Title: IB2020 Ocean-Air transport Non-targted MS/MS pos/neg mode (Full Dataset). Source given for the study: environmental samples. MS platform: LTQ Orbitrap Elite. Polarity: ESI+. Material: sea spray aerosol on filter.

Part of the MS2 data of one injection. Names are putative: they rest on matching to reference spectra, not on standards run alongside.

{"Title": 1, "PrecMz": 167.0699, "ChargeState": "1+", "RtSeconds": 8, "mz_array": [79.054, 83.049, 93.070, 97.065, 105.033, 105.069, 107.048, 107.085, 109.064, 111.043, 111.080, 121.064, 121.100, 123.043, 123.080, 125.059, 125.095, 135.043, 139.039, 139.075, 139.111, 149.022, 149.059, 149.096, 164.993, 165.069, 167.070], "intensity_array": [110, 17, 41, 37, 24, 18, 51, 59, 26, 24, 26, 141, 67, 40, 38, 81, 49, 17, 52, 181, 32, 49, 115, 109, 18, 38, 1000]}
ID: Ion formula C9H11O3+; adduct and structure open.
Peak assignments: 79.054 = C6H7+ (loss of C3H4O3); 83.049 = C5H7O+ (loss of C4H4O2); 93.070 = C7H9+ (loss of C2H2O3); 97.065 = C6H9O+ (loss of C3H2O2); 105.033 = C7H5O+ (loss of C2H6O2); 105.069 = C8H9+ (loss of CH2O3); 107.048 = C7H7O+ (loss of C2H4O2); 109.064 = C7H9O+ (loss of C2H2O2); 111.043 = C6H7O2+ (loss of C3H4O); 111.080 = C7H11O+ (loss of C2O2); 121.064 = C8H9O+ (loss of CH2O2); 123.043 = C7H7O2+ (loss of C2H4O); 123.080 = C8H11O+ (loss of CO2); 125.059 = C7H9O2+ (loss of C2H2O); 135.043 = C8H7O2+ (loss of CH4O); 139.039 = C7H7O3+ (loss of C2H4); 139.075 = C8H11O2+ (loss of CO); 149.059 = C9H9O2+ (loss of H2O); 167.070 = precursor

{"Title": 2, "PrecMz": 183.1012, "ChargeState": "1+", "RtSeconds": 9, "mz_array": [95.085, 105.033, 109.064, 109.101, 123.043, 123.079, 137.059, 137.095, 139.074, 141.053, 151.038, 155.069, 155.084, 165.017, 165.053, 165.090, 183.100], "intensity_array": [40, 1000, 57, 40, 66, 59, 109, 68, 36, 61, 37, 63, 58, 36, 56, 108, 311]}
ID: Likely formula C10H14O3 ([M+H]+, ion C10H15O3+).
Peak assignments: 105.033 = C7H5O+ (loss of C3H10O2); 109.064 = C7H9O+ (loss of C3H6O2); 109.101 = C8H13+ (loss of C2H2O3); 123.043 = C7H7O2+ (loss of C3H8O); 123.079 = C8H11O+ (loss of C2H4O2); 137.059 = C8H9O2+ (loss of C2H6O); 137.095 = C9H13O+ (loss of CH2O2); 141.053 = C7H9O3+ (loss of C3H6); 155.069 = C8H11O3+ (loss of C2H4); 165.090 = C10H13O2+ (loss of H2O); 183.100 = precursor

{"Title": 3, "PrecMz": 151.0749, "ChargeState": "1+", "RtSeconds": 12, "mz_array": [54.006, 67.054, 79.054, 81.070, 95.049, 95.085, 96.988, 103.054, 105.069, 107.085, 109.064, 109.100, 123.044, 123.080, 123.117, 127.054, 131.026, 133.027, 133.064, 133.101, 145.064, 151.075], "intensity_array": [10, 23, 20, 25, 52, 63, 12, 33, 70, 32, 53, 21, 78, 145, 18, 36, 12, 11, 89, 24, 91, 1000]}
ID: Ion formula C9H11O2+; adduct and structure open.
Peak assignments: 67.054 = C5H7+ (loss of C4H4O2); 79.054 = C6H7+ (loss of C3H4O2); 81.070 = C6H9+ (loss of C3H2O2); 95.049 = C6H7O+ (loss of C3H4O); 95.085 = C7H11+ (loss of C2O2); 103.054 = C8H7+ (loss of CH4O2); 105.069 = C8H9+ (loss of CH2O2); 107.085 = C8H11+ (loss of CO2); 109.064 = C7H9O+ (loss of C2H2O); 123.044 = C7H7O2+ (loss of C2H4); 123.080 = C8H11O+ (loss of CO); 133.064 = C9H9O+ (loss of H2O); 151.075 = precursor

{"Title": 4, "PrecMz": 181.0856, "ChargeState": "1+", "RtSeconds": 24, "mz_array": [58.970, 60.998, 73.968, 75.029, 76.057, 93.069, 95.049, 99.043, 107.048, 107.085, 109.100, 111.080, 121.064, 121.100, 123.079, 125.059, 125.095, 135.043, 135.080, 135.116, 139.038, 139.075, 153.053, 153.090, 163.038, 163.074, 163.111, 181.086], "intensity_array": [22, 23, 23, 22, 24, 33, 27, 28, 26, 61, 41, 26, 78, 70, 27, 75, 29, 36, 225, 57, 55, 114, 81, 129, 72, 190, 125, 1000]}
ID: Likely formula C10H12O3 ([M+H]+, ion C10H13O3+).
Peak assignments: 93.069 = C7H9+ (loss of C3H4O3); 95.049 = C6H7O+ (loss of C4H6O2); 99.043 = C5H7O2+ (loss of C5H6O); 107.048 = C7H7O+ (loss of C3H6O2); 107.085 = C8H11+ (loss of C2H2O3); 109.100 = C8H13+ (loss of C2O3); 111.080 = C7H11O+ (loss of C3H2O2); 121.064 = C8H9O+ (loss of C2H4O2); 125.059 = C7H9O2+ (loss of C3H4O); 125.095 = C8H13O+ (loss of C2O2); 135.043 = C8H7O2+ (loss of C2H6O); 135.080 = C9H11O+ (loss of CH2O2); 139.038 = C7H7O3+ (loss of C3H6); 139.075 = C8H11O2+ (loss of C2H2O); 153.053 = C8H9O3+ (loss of C2H4); 153.090 = C9H13O2+ (loss of CO); 163.074 = C10H11O2+ (loss of H2O); 181.086 = precursor

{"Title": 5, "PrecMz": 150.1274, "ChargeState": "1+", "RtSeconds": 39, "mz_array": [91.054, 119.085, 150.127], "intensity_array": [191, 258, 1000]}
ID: Ion formula C10H16N+; adduct and structure open.
Peak assignments: 91.054 = C7H7+ (loss of C3H9N); 119.085 = C9H11+ (loss of CH5N); 150.127 = precursor

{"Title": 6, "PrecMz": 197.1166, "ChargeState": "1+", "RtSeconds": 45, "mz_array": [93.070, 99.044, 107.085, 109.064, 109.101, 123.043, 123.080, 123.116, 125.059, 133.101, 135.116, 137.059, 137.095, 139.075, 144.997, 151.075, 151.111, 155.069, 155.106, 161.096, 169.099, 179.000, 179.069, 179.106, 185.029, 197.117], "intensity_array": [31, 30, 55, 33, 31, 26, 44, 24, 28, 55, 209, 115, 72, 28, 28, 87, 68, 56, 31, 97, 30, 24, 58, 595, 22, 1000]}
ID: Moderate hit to Loliolide, CC1(C)CC(O)CC2(C)OC(=O)C=C12; C11H16O3 as [M+H]+. The formula is firmer than the structure.
Peak assignments: 93.070 = C7H9+; 99.044 = C5H7O2+ (loss of C6H10O); 107.085 = C8H11+ (loss of C3H6O3); 109.064 = C7H9O+ (loss of C4H8O2); 109.101 = C8H13+ (loss of C3H4O3); 123.043 = C7H7O2+ (loss of C4H10O); 123.080 = C8H11O+ (loss of C3H6O2); 123.116 = C9H15+ (loss of C2H2O3); 133.101 = C10H13+ (loss of CH2O2 + H2O); 135.116 = C10H15+ (loss of CH2O3); 137.059 = C8H9O2+ (loss of C3H8O); 137.095 = C9H13O+ (loss of C2H4O2); 151.075 = C9H11O2+ (loss of C2H6O); 151.111 = C10H15O+ (loss of CH2O2); 161.096 = C11H13O+ (loss of 2 H2O); 179.106 = C11H15O2+ (loss of H2O); 197.117 = precursor

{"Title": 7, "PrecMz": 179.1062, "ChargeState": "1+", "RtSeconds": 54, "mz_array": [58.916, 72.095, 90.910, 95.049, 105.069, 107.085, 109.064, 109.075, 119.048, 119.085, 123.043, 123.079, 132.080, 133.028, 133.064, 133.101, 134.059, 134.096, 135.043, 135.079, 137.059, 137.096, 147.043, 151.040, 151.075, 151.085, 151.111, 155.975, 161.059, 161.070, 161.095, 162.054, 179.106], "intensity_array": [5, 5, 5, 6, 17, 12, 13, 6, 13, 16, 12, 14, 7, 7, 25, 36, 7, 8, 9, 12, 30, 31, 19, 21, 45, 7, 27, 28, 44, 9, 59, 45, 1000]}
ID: Ion formula C11H15O2+; adduct and structure open.
Peak assignments: 95.049 = C6H7O+ (loss of C5H8O); 105.069 = C8H9+ (loss of C3H6O2); 107.085 = C8H11+ (loss of C3H4O2); 109.064 = C7H9O+ (loss of C4H6O); 119.048 = C8H7O+ (loss of C3H8O); 119.085 = C9H11+ (loss of C2H4O2); 123.043 = C7H7O2+ (loss of C4H8); 123.079 = C8H11O+ (loss of C3H4O); 133.064 = C9H9O+ (loss of C2H6O); 133.101 = C10H13+ (loss of CH2O2); 135.043 = C8H7O2+ (loss of C3H8); 135.079 = C9H11O+ (loss of C2H4O); 137.059 = C8H9O2+ (loss of C3H6); 137.096 = C9H13O+ (loss of C2H2O); 151.075 = C9H11O2+ (loss of C2H4); 151.111 = C10H15O+ (loss of CO); 161.095 = C11H13O+ (loss of H2O); 179.106 = precursor

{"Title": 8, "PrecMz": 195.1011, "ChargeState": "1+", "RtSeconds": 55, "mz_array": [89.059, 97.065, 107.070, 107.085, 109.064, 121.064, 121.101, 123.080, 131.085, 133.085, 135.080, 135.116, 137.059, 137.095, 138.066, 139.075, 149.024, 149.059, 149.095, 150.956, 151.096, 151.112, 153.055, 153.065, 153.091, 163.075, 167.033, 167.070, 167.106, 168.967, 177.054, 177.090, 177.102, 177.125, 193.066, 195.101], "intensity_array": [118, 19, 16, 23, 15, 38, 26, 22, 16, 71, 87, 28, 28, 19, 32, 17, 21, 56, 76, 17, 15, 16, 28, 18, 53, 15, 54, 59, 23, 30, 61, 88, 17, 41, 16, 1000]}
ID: Ion formula C11H15O3+; adduct and structure open.
Peak assignments: 97.065 = C6H9O+ (loss of C5H6O2); 107.070 = C4H11O3+ (loss of C7H4); 107.085 = C8H11+ (loss of C3H4O3); 109.064 = C7H9O+ (loss of C4H6O2); 121.064 = C8H9O+ (loss of C3H6O2); 121.101 = C9H13+ (loss of C2H2O3); 123.080 = C8H11O+ (loss of C3H4O2); 131.085 = C10H11+ (loss of CH2O2 + H2O); 135.080 = C9H11O+ (loss of C2H4O2); 137.059 = C8H9O2+ (loss of C3H6O); 137.095 = C9H13O+ (loss of C2H2O2); 138.066 = C8H10O2+•; 139.075 = C8H11O2+ (loss of C3H4O); 149.059 = C9H9O2+ (loss of C2H6O); 149.095 = C10H13O+ (loss of CH2O2); 151.112 = C10H15O+ (loss of CO2); 153.055 = C8H9O3+ (loss of C3H6); 153.091 = C9H13O2+ (loss of C2H2O); 163.075 = C10H11O2+ (loss of CH4O); 167.070 = C9H11O3+ (loss of C2H4); 167.106 = C10H15O2+ (loss of CO); 177.090 = C11H13O2+ (loss of H2O); 195.101 = precursor

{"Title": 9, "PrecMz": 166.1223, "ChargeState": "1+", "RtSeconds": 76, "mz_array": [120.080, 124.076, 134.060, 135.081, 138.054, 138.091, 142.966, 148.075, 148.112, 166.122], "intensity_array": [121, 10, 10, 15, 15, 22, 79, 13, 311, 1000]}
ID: Ion formula C10H16NO+; adduct and structure open.
Peak assignments: 120.080 = C8H10N+ (loss of C2H6O); 135.081 = C9H11O+ (loss of CH5N); 138.091 = C8H12NO+ (loss of C2H4); 148.112 = C10H14N+ (loss of H2O); 166.122 = precursor

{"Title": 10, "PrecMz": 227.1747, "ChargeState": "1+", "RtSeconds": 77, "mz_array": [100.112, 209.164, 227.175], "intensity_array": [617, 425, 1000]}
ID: Ion formula C12H23N2O2+; adduct and structure open.
Peak assignments: 100.112 = C6H14N+; 209.164 = C12H21N2O+ (loss of H2O); 227.175 = precursor

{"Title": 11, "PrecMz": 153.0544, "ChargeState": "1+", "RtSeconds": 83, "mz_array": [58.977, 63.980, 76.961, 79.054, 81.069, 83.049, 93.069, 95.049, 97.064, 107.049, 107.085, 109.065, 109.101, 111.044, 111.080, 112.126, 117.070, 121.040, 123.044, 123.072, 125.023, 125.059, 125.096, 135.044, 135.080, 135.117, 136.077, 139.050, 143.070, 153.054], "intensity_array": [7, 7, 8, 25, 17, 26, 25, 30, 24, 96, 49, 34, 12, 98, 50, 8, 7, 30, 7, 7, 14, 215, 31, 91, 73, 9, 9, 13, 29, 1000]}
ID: Ion formula C8H9O3+; adduct and structure open.
Peak assignments: 79.054 = C6H7+ (loss of C2H2O3); 81.069 = C6H9+ (loss of C2O3); 83.049 = C5H7O+ (loss of C3H2O2); 95.049 = C6H7O+ (loss of C2H2O2); 97.064 = C6H9O+ (loss of C2O2); 107.049 = C7H7O+ (loss of CH2O2); 109.065 = C7H9O+ (loss of CO2); 111.044 = C6H7O2+ (loss of C2H2O); 125.023 = C6H5O3+ (loss of C2H4); 125.059 = C7H9O2+ (loss of CO); 135.044 = C8H7O2+ (loss of H2O); 153.054 = precursor

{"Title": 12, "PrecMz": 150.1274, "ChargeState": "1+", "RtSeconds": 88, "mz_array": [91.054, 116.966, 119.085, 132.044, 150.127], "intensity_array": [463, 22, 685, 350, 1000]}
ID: Ion formula C10H16N+; adduct and structure open.
Peak assignments: 91.054 = C7H7+ (loss of C3H9N); 119.085 = C9H11+ (loss of CH5N); 150.127 = precursor

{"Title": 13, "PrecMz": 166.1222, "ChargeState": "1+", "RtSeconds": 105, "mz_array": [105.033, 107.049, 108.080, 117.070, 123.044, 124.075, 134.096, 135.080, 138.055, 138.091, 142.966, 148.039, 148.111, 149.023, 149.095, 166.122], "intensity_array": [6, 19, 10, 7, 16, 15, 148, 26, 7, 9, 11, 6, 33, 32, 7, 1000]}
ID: Ion formula C10H16NO+; adduct and structure open.
Peak assignments: 107.049 = C7H7O+ (loss of C3H9N); 108.080 = C7H10N+ (loss of C3H6O); 117.070 = C9H9+ (loss of CH7NO); 124.075 = C7H10NO+ (loss of C3H6); 134.096 = C9H12N+ (loss of CH4O); 135.080 = C9H11O+ (loss of CH5N); 138.091 = C8H12NO+ (loss of C2H4); 148.111 = C10H14N+ (loss of H2O); 149.095 = C10H13O+ (loss of NH3); 166.122 = precursor

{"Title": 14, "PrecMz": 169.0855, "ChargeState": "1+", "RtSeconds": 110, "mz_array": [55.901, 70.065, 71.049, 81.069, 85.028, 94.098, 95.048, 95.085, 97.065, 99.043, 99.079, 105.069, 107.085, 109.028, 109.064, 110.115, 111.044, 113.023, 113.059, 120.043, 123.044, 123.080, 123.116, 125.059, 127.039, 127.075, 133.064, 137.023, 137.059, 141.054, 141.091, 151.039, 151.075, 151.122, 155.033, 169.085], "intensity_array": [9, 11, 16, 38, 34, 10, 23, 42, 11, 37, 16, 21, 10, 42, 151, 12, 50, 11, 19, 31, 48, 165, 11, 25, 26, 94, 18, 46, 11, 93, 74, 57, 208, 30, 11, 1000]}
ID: Ion formula C9H13O3+; adduct and structure open.
Peak assignments: 71.049 = C4H7O+ (loss of C5H6O2); 81.069 = C6H9+ (loss of C3H4O3); 85.028 = C4H5O2+ (loss of C5H8O); 95.048 = C6H7O+ (loss of C3H6O2); 95.085 = C7H11+ (loss of C2H2O3); 97.065 = C6H9O+ (loss of C3H4O2); 99.043 = C5H7O2+ (loss of C4H6O); 99.079 = C6H11O+ (loss of C3H2O2); 105.069 = C8H9+ (loss of CH2O2 + H2O); 107.085 = C8H11+ (loss of CH2O3); 109.028 = C6H5O2+ (loss of C3H8O); 109.064 = C7H9O+ (loss of C2H4O2); 111.044 = C6H7O2+ (loss of C3H6O); 113.023 = C5H5O3+ (loss of C4H8); 113.059 = C6H9O2+ (loss of C3H4O); 123.044 = C7H7O2+ (loss of C2H6O); 123.080 = C8H11O+ (loss of CH2O2); 125.059 = C7H9O2+ (loss of C2H4O); 127.039 = C6H7O3+ (loss of C3H6); 127.075 = C7H11O2+ (loss of C2H2O); 133.064 = C9H9O+ (loss of 2 H2O); 137.059 = C8H9O2+ (loss of CH4O); 141.054 = C7H9O3+ (loss of C2H4); 141.091 = C8H13O2+ (loss of CO); 151.075 = C9H11O2+ (loss of H2O); 169.085 = precursor

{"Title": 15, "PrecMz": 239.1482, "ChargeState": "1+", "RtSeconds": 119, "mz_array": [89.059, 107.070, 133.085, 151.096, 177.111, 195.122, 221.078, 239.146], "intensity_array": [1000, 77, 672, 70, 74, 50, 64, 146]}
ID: Ion formula C10H23O6+; adduct and structure open. May be an in-source fragment.
Peak assignments: 89.059 = C4H9O2+; 107.070 = C4H11O3+; 133.085 = C6H13O3+; 151.096 = C6H15O4+ (loss of C4H8O2); 177.111 = C8H17O4+ (loss of C2H6O2); 195.122 = C8H19O5+ (loss of C2H4O); 239.146 = precursor

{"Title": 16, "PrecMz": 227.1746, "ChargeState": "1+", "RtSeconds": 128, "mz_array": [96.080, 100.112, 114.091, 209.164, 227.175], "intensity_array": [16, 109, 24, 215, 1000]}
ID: Likely formula C12H22N2O2 ([M+H]+, ion C12H23N2O2+).
Peak assignments: 96.080 = C6H10N+; 100.112 = C6H14N+; 114.091 = C6H12NO+; 209.164 = C12H21N2O+ (loss of H2O); 227.175 = precursor
Chance of each structure for C12H22N2O2 [M+H]+: 1,8-diazacyclotetradeca-7,14-diene-7,14-diol, OC1=NCCCCCC(O)=NCCCCC1 (0.25); 1,8-diazacyclotetradecane-2,7-dione, O=C1CCCCC(=O)NCCCCCCN1 (0.11); 6-(3,4,5,6-tetrahydro-2H-azepin-7-ylamino)hexanoic acid, O=C(O)CCCCCNC1=NCCCCC1 (0.06); not listed (0.58)

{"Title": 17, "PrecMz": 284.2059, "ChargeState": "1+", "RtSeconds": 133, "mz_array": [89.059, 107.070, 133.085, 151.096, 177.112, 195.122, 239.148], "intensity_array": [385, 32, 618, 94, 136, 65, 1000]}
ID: Likely formula C12H26O6 ([M+NH4]+, ion C12H30NO6+).
Peak assignments: 89.059 = C4H9O2+; 133.085 = C6H13O3+; 151.096 = C6H15O4+; 195.122 = C8H19O5+ (loss of C4H11NO); 239.148 = C10H23O6+ (loss of C2H7N)
Chance of each structure for C12H26O6 [M+NH4]+: 3,6,9,12,15-Pentaoxaheptadecan-1-ol, CCOCCOCCOCCOCCOCCO (0.52); not listed (0.48)

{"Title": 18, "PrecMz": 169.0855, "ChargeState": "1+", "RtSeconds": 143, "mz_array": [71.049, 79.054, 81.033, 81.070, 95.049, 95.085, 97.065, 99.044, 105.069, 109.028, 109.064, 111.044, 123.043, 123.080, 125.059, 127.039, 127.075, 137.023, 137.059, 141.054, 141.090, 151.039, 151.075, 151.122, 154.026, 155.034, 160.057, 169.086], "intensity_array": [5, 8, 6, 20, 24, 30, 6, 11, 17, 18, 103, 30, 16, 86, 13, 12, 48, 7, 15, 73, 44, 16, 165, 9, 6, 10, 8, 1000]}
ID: Likely formula C9H12O3 ([M+H]+, ion C9H13O3+).
Peak assignments: 79.054 = C6H7+ (loss of C3H6O3); 81.070 = C6H9+ (loss of C3H4O3); 95.049 = C6H7O+ (loss of C3H6O2); 95.085 = C7H11+ (loss of C2H2O3); 99.044 = C5H7O2+ (loss of C4H6O); 105.069 = C8H9+ (loss of CH2O2 + H2O); 109.028 = C6H5O2+ (loss of C3H8O); 109.064 = C7H9O+ (loss of C2H4O2); 111.044 = C6H7O2+ (loss of C3H6O); 123.043 = C7H7O2+ (loss of C2H6O); 123.080 = C8H11O+ (loss of CH2O2); 125.059 = C7H9O2+ (loss of C2H4O); 127.039 = C6H7O3+ (loss of C3H6); 127.075 = C7H11O2+ (loss of C2H2O); 137.059 = C8H9O2+ (loss of CH4O); 141.054 = C7H9O3+ (loss of C2H4); 141.090 = C8H13O2+ (loss of CO); 151.075 = C9H11O2+ (loss of H2O); 169.086 = precursor
Chance of each structure for C9H12O3 [M+H]+: 3-methyl-2-(3-oxobutyl)-2H-furan-5-one, CC(=O)CCC1OC(=O)C=C1C (0.13); 3,5-dimethyl-5-(2-oxopropyl)furan-2-one, CC(=O)CC1(C)C=C(C)C(=O)O1 (0.04); 8-oxaspiro[4.5]decane-7,9-dione, O=C1CC2(CCCC2)CC(=O)O1 (0.03); not listed (0.80)
